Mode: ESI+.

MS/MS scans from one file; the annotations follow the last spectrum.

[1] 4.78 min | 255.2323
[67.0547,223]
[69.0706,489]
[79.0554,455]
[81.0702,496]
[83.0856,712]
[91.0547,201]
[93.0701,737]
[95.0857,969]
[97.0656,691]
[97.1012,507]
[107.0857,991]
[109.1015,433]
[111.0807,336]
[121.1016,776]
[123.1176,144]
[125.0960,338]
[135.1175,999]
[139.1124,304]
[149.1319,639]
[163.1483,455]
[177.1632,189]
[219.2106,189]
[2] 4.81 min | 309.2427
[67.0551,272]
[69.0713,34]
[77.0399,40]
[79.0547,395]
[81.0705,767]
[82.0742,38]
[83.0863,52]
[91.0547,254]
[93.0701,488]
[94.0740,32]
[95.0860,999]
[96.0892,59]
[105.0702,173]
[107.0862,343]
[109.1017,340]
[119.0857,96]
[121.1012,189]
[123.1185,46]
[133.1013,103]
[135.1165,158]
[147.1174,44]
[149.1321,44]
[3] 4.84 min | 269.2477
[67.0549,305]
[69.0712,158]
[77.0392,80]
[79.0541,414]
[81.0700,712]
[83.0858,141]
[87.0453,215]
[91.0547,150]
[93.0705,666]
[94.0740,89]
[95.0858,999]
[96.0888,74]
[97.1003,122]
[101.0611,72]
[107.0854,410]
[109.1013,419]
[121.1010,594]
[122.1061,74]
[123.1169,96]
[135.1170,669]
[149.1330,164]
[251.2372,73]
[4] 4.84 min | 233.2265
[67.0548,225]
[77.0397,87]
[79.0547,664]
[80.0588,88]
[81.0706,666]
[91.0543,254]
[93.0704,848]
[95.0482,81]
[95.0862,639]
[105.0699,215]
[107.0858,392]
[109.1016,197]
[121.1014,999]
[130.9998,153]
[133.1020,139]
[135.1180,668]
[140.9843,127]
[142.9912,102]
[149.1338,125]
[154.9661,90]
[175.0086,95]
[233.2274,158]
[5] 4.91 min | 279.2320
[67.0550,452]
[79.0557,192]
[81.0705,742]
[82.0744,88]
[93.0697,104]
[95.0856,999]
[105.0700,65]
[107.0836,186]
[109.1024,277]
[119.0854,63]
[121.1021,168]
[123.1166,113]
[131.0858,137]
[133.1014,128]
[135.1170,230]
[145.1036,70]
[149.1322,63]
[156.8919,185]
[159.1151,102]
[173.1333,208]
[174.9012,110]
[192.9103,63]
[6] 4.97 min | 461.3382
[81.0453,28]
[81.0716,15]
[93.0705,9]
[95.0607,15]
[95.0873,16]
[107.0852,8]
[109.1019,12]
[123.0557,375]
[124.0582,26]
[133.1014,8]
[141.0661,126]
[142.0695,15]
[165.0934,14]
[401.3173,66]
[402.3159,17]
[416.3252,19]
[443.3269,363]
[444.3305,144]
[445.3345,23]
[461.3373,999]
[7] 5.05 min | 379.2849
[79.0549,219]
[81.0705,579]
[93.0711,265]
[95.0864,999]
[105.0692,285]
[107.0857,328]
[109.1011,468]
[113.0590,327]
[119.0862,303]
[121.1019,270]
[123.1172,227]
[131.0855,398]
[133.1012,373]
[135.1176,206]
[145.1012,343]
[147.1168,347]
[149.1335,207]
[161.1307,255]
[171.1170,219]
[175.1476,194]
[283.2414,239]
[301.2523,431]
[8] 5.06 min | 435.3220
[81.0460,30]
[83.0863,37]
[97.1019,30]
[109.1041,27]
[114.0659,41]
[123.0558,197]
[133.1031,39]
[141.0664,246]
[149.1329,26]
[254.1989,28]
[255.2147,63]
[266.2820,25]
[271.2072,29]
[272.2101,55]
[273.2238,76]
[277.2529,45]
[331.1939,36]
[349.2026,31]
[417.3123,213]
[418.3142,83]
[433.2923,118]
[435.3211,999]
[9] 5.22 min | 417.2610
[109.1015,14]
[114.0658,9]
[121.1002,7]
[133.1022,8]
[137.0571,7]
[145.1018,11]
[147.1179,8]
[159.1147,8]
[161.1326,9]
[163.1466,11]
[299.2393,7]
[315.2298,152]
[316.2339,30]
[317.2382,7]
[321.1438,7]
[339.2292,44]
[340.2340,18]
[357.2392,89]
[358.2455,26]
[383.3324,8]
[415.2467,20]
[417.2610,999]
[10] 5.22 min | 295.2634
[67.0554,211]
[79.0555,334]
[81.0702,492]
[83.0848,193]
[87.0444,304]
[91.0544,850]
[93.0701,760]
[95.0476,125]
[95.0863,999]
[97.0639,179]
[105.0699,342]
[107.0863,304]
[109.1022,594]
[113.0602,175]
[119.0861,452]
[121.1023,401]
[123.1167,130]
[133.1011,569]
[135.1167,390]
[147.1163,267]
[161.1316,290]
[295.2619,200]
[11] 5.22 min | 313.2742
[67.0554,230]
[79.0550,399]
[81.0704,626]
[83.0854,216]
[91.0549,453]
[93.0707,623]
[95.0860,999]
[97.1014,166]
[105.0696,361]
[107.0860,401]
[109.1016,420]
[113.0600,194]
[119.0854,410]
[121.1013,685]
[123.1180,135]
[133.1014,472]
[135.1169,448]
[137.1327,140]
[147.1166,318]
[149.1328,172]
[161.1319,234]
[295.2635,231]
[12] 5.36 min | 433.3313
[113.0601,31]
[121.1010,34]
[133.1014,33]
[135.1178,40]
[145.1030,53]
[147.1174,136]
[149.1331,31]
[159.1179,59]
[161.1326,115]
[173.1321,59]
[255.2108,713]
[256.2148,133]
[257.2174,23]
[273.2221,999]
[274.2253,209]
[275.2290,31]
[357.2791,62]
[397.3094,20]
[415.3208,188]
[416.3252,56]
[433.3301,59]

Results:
1 (255.2323): Ion formula C16H31O2+; adduct and structure open. Class: Fatty Acyls.
Peaks:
  67.0547 C5H7+
  69.0706 C5H9+
  79.0554 C6H7+
  81.0702 C6H9+
  83.0856 C6H11+
  91.0547 C7H7+
  93.0701 C7H9+
  95.0857 C7H11+
  97.0656 C6H9O+
  97.1012 C7H13+
  107.0857 C8H11+
  109.1015 C8H13+
  111.0807 C7H11O+
  121.1016 C9H13+
  123.1176 C9H15+
  125.0960 C8H13O+
  135.1175 C10H15+
  139.1124 C9H15O+
  177.1632 C13H21+ (C3H10O2 lost)
  219.2106 C16H27+ (2 H2O lost)
2 (309.2427): Ion formula C19H33O3+; adduct and structure open.
Ranked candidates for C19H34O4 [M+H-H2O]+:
  0.11 Avocadyne Acetate, C#CCCCCCCCCCCCC(O)CC(O)COC(C)=O
  0.89 other
Peaks:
  67.0551 C5H7+
  79.0547 C6H7+
  81.0705 C6H9+
  83.0863 C6H11+
  91.0547 C7H7+
  93.0701 C7H9+
  95.0860 C7H11+
  105.0702 C8H9+
  107.0862 C8H11+
  109.1017 C8H13+
  119.0857 C9H11+
  121.1012 C9H13+
  133.1013 C10H13+
  135.1165 C10H15+
  147.1174 C11H15+
  149.1321 C11H17+
3 (269.2477): Ion formula C17H33O2+; adduct and structure open.
Peaks:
  67.0549 C5H7+
  77.0392 C6H5+
  79.0541 C6H7+
  81.0700 C6H9+
  83.0858 C6H11+
  87.0453 C4H7O2+
  91.0547 C7H7+
  93.0705 C7H9+
  95.0858 C7H11+
  97.1003 C7H13+
  101.0611 C5H9O2+
  107.0854 C8H11+
  109.1013 C8H13+
  121.1010 C9H13+
  123.1169 C9H15+
  135.1170 C10H15+
  251.2372 C17H31O+ (H2O lost)
4 (233.2265): Ion formula C17H29+; adduct and structure open.
Ranked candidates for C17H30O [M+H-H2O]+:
  0.06 C=CCCCCCC(O)C=CC=CCCCCC (in silico)
  0.05 C=CCCCCCC=CC=CC(O)CCCCC (in silico)
  0.89 other
Peaks:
  67.0548 C5H7+
  77.0397 C6H5+
  79.0547 C6H7+
  81.0706 C6H9+
  91.0543 C7H7+
  93.0704 C7H9+
  95.0862 C7H11+
  105.0699 C8H9+
  107.0858 C8H11+
  109.1016 C8H13+
  121.1014 C9H13+
  133.1020 C10H13+
  135.1180 C10H15+ (C7H14 lost)
  149.1338 C11H17+ (C6H12 lost)
  233.2274 C17H29+ precursor
5 (279.2320): Ion formula C18H31O2+; adduct and structure open. Class: Fatty Acyls.
Peaks:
  67.0550 C5H7+
  81.0705 C6H9+
  93.0697 C7H9+
  95.0856 C7H11+
  105.0700 C8H9+
  109.1024 C8H13+
  119.0854 C9H11+
  121.1021 C9H13+
  123.1166 C9H15+
  131.0858 C10H11+
  133.1014 C10H13+
  135.1170 C10H15+
  149.1322 C11H17+
6 (461.3382): Ion formula C27H45N2O4+; adduct and structure open.
Peaks:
  81.0453 C4H5N2+
  95.0607 C5H7N2+
  123.0557 C6H7N2O+
  141.0661 C6H9N2O2+
  401.3173 C25H41N2O2+ (C2H4O2 lost)
  443.3269 C27H43N2O3+ (H2O lost)
  461.3373 C27H45N2O4+ precursor
7 (379.2849): Level 3: related to the [M+H]+ ion of Methyl Deoxycholate, COC(=O)CCC(C)C1CCC2C3CCC4CC(O)CCC4(C)C3CC(O)C12C, with -C2H4 (-28.0313 Da). That gives C23H38O4 ([M+H]+). Treat the relationship as a lead only.
Peaks:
  79.0549 C6H7+
  81.0705 C6H9+
  93.0711 C7H9+
  95.0864 C7H11+
  105.0692 C8H9+
  107.0857 C8H11+
  109.1011 C8H13+
  119.0862 C9H11+
  121.1019 C9H13+
  123.1172 C9H15+
  131.0855 C10H11+
  133.1012 C10H13+
  135.1176 C10H15+
  145.1012 C11H13+
  147.1168 C11H15+
  149.1335 C11H17+
  171.1170 C13H15+
  175.1476 C13H19+
8 (435.3220): Tentative composition C25H43N2O4+.
Peaks:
  81.0460 C4H5N2+
  83.0863 C6H11+
  97.1019 C7H13+
  123.0558 C6H7N2O+
  141.0664 C6H9N2O2+
  149.1329 C11H17+
  271.2072 C19H27O+
  273.2238 C19H29O+
  277.2529 C19H33O+
  417.3123 C25H41N2O3+ (H2O lost)
  435.3211 C25H43N2O4+ precursor
9 (417.2610): C23H38NaO5+; most likely C23H38O5 as [M+Na]+. No structure assigned.
Peaks:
  109.1015 C8H13+
  133.1022 C10H13+
  137.0571 C6H10NaO2+
  145.1018 C11H13+
  147.1179 C11H15+
  161.1326 C12H17+
  299.2393 C21H31O+
  315.2298 C19H32NaO2+
  339.2292 C21H32NaO2+ (C2H6O3 lost)
  357.2392 C21H34NaO3+ (C2H4O2 lost)
  417.2610 C23H38NaO5+ precursor
10 (295.2634): Ion formula C19H35O2+; adduct and structure open. Possibly an in-source product of 11.
Peaks:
  67.0554 C5H7+
  79.0555 C6H7+
  81.0702 C6H9+
  83.0848 C6H11+
  87.0444 C4H7O2+
  91.0544 C7H7+
  93.0701 C7H9+
  95.0863 C7H11+
  97.0639 C6H9O+
  105.0699 C8H9+
  107.0863 C8H11+
  109.1022 C8H13+
  113.0602 C6H9O2+
  119.0861 C9H11+
  121.1023 C9H13+
  123.1167 C9H15+
  133.1011 C10H13+
  135.1167 C10H15+
  147.1163 C11H15+
  295.2619 C19H35O2+ precursor
11 (313.2742): C19H37O3+; most likely C19H36O3 as [M+H]+. No structure assigned.
Peaks:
  67.0554 C5H7+
  79.0550 C6H7+
  81.0704 C6H9+
  83.0854 C6H11+
  91.0549 C7H7+
  93.0707 C7H9+
  95.0860 C7H11+
  97.1014 C7H13+
  105.0696 C8H9+
  107.0860 C8H11+
  109.1016 C8H13+
  113.0600 C6H9O2+
  119.0854 C9H11+
  121.1013 C9H13+
  123.1180 C9H15+
  133.1014 C10H13+
  135.1169 C10H15+
  137.1327 C10H17+
  147.1166 C11H15+
  149.1328 C11H17+
  161.1319 C12H17+
  295.2635 C19H35O2+ (H2O lost)
12 (433.3313): Ion formula C27H45O4+; adduct and structure open.
Peaks:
  147.1174 C11H15+
  159.1179 C12H15+
  161.1326 C12H17+
  173.1321 C13H17+
  255.2108 C19H27+
  273.2221 C19H29O+
  357.2791 C24H37O2+ (C3H8O2 lost)
  415.3208 C27H43O3+ (H2O lost)
  433.3301 C27H45O4+ precursor
